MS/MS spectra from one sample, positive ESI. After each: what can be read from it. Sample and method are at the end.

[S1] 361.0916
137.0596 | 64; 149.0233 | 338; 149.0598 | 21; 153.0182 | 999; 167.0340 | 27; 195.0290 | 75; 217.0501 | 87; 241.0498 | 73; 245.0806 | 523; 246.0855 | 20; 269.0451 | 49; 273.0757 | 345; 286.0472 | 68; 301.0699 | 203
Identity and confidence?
Level 3: C18H16O8 | [M+H]+ | [(2R)-5,7-dihydroxy-2-(3-hydroxy-4-methoxyphenyl)-4-oxo-2,3-dihydrochromen-3-yl] acetate or isomer | COc1ccc(C2Oc3cc(O)cc(O)c3C(=O)C2OC(C)=O)cc1O. Eluted at 209 s.
Fragment ions: 137.0596 C8H9O2+ | 149.0233 C8H5O3+ | 149.0598 C9H9O2+ | 153.0182 C7H5O4+ | 167.0340 C8H7O4+ | 195.0290 C9H7O5+ | 217.0501 C12H9O4+ | 241.0498 C14H9O4+ | 245.0806 C14H13O4+ | 269.0451 C15H9O5+ (loss of C3H8O3) | 273.0757 C15H13O5+ (loss of C3H4O3) | 301.0699 C16H13O6+ (loss of C2H4O2)

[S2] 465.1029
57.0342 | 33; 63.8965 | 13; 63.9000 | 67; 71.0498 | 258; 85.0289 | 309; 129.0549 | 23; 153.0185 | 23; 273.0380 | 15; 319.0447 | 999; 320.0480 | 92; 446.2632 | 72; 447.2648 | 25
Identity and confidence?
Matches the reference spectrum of Myricitrin. Formula C21H20O12, ion [M+H]+, structure CC1OC(Oc2c(-c3cc(O)c(O)c(O)c3)oc3cc(O)cc(O)c3c2=O)C(O)C(O)C1O. No standard was run, so an isomer is possible. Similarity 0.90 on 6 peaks. Eluted at 115 s.
Fragment ions: 57.0342 C3H5O+ | 71.0498 C4H7O+ | 85.0289 C4H5O2+ | 129.0549 C6H9O3+ | 153.0185 C7H5O4+ | 319.0447 C15H11O8+

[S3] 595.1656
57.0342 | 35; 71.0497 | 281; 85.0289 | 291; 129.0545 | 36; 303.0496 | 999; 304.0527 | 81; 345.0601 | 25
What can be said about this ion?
Neutral formula C27H30O15 ([M+H]+); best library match Quercetin-3,7-O-alpha-L-dirhamnopyranoside, SMILES CC1OC(Oc2cc(O)c3c(=O)c(OC4OC(C)C(O)C(O)C4O)c(-c4ccc(O)c(O)c4)oc3c2)C(O)C(O)C1O. Regioisomers cannot be ruled out by MS2. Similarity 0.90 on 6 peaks. Eluted at 128 s.
Fragment ions: 57.0342 C3H5O+ | 71.0497 C4H7O+ | 85.0289 C4H5O2+ | 129.0545 C6H9O3+ | 303.0496 C15H11O7+ | 345.0601 C17H13O8+

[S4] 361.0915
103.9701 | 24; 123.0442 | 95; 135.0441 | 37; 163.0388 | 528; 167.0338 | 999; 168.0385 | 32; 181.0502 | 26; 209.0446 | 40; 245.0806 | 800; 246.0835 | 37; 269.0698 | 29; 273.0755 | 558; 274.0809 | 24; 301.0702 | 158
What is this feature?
C18H16O8, [M+H]+: 3-O-acetylpadmatin or an isomer (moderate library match). O(C(C)=O)C1C(=O)c2c(O)cc(OC)cc2OC1c1ccc(O)c(O)c1. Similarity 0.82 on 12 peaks. Eluted at 232 s.
Fragment ions: 123.0442 C7H7O2+ | 135.0441 C8H7O2+ | 163.0388 C9H7O3+ | 167.0338 C8H7O4+ | 181.0502 C9H9O4+ | 209.0446 C10H9O5+ | 245.0806 C14H13O4+ | 273.0755 C15H13O5+ (loss of C3H4O3) | 301.0702 C16H13O6+ (loss of C2H4O2)

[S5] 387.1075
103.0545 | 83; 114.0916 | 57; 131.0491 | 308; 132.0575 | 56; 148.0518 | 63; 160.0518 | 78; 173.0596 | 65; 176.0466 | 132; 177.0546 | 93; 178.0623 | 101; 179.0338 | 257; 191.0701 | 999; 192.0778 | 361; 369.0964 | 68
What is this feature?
Putatively Moluccanin (C20H18O8, [M+H]+): COc1cc(C2Oc3cc4oc(=O)ccc4cc3OC2CO)cc(OC)c1O. Eluted at 170 s.
Fragment ions: 103.0545 C8H7+ | 131.0491 C9H7O+ | 173.0596 C11H9O2+ | 176.0466 C10H8O3+• | 177.0546 C10H9O3+ | 178.0623 C10H10O3+• | 179.0338 C9H7O4+ | 191.0701 C11H11O3+ | 192.0778 C11H12O3+• | 369.0964 C20H17O7+ (loss of H2O)

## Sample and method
Sample origin: Euphorbiaceae
Mass spectrometer: Q-Exactive Plus
Preparation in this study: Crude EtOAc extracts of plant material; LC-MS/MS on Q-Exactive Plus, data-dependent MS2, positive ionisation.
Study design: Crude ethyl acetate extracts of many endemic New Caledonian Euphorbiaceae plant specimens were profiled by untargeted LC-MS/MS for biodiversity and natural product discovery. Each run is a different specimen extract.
Extract: ethyl acetate
Method: Q-Exactive Plus, ddMS2, positive mode
Material: plant crude extract
Setting: New Caledonia
Study: New Caledonian Euphorbiaceae part2
